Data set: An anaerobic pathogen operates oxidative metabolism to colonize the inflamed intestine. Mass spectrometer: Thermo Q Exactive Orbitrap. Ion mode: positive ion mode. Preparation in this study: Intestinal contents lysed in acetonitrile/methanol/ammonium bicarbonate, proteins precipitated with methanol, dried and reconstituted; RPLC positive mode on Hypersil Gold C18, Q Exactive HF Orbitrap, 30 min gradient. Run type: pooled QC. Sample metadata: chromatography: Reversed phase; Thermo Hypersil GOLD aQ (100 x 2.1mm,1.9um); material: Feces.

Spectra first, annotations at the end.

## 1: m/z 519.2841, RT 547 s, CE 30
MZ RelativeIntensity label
55.0543 0.058 C4H7+
70.0652 0.919 C4H8N+
72.0809 0.285 C4H10N+
74.0601 0.124 C3H8NO+
77.0626 0.052
84.0448 0.096 C4H6NO+
84.0813 0.217 C5H10N+
86.0969 1.000 C5H12N+
102.0548 0.066 C4H8NO2+
110.0714 0.128 C5H8N3+
116.0707 0.637 C5H10NO2+
118.0858 0.132 C5H12NO2+
120.0808 0.586 C8H10N+
129.1021 0.094 C6H13N2O+
130.0866 0.075 C6H12NO2+
136.0757 0.114 C8H10NO+
183.1493 0.185 C10H19N2O+
185.0932 0.067 C8H13N2O3+
195.0878 0.080 C8H11N4O2+
203.1048 0.065
211.1443 0.733 C11H19N2O2+
229.1538 0.181
239.1136 0.120
239.1396 0.547 C12H19N2O3+
257.1497 0.240 C12H21N2O4+
263.1391 0.791 C14H19N2O3+
322.0429 0.053
328.2233 0.155 C16H30N3O4+
346.6708 0.074
368.1570 0.064
382.1889 0.063
386.2124 0.308
395.1961 0.067 C23H27N2O4+
425.7867 0.073
## 2: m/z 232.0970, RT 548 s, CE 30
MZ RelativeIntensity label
103.0543 0.037
107.0492 0.024
120.0807 0.022
131.0493 0.044 C9H7O+
184.0760 0.032
186.0915 1.000 C12H12NO+ (CH2O2 lost)
204.1021 0.032
232.0969 0.033 C13H14NO3+ (precursor)
## 3: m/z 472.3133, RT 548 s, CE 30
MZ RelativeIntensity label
70.0652 0.310 C4H8N+
72.0808 0.083 C4H10N+
84.0449 0.082 C4H6NO+
84.0814 0.029
86.0969 1.000 C5H12N+
101.0710 0.162 C4H9N2O+
116.0707 0.024
120.0807 0.070 C8H10N+
129.0658 0.047 C5H9N2O2+
129.1027 0.032
131.1180 0.080 C6H15N2O+
143.1179 0.070 C7H15N2O+
158.0929 0.036
169.1337 0.154 C9H17N2O+
171.1129 0.031
172.1089 0.025
175.1193 0.088 C6H15N4O2+
197.1287 0.096 C10H17N2O2+
208.0969 0.024
214.1566 0.038
215.1145 0.036
225.1244 0.034
230.1299 0.030
231.1139 0.051 C13H15N2O2+
232.1403 0.063 C8H18N5O3+
242.1501 0.381 C11H20N3O3+
248.1399 0.038
259.1769 0.050 C11H23N4O3+
276.1353 0.026
299.1718 0.044 C13H23N4O4+
331.2100 0.034
343.1927 0.100
352.1983 0.049
355.2350 0.041 C17H31N4O4+
370.2099 0.056
428.2621 0.456 C20H36N4O6+•
## 4: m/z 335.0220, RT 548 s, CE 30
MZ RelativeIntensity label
255.0652 1.000 C15H11O4+ (SO3 lost)
335.0220 0.353 C15H11O7S+ (precursor)
## 5: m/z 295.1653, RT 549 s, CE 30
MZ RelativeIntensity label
137.0461 0.103
148.1122 0.202 C10H14N+
186.0917 1.000 C12H12NO+
204.1015 0.081 C12H14NO2+ (C3H9NO2 lost)
213.8188 0.082
232.0970 0.566 C13H14NO3+ (C2H9NO lost)
253.1544 0.135 C13H21N2O3+ (C2H2O lost)
256.8797 0.067

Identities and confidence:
1 (519.2841): C26H39N4O7+; most likely C26H38N4O7 as [M+H]+. No structure assigned. Class: Carboxylic acids and derivatives.
2 (232.0970): Ion formula C13H14NO3+; adduct and structure open. Class: Carboxylic acids and derivatives. May be an in-source fragment of 5.
3 (472.3133): C22H42N5O6+; most likely C22H41N5O6 as [M+H]+. No structure assigned.
4 (335.0220): C15H11O7S+; most likely C15H10O7S as [M+H]+. No structure assigned.
Possible structures for C15H10O7S [M+H]+ (probability): Daidzein 4'-sulfate, O=c1c(-c2ccc(OS(=O)(=O)O)cc2)coc2cc(O)ccc12: 19% | [3-(4-hydroxyphenyl)-4-oxochromen-7-yl] hydrogen sulfate, O=c1c(-c2ccc(O)cc2)coc2cc(OS(=O)(=O)O)ccc12: 6% | other: 75%
5 (295.1653): Ion formula probably C15H23N2O4+.
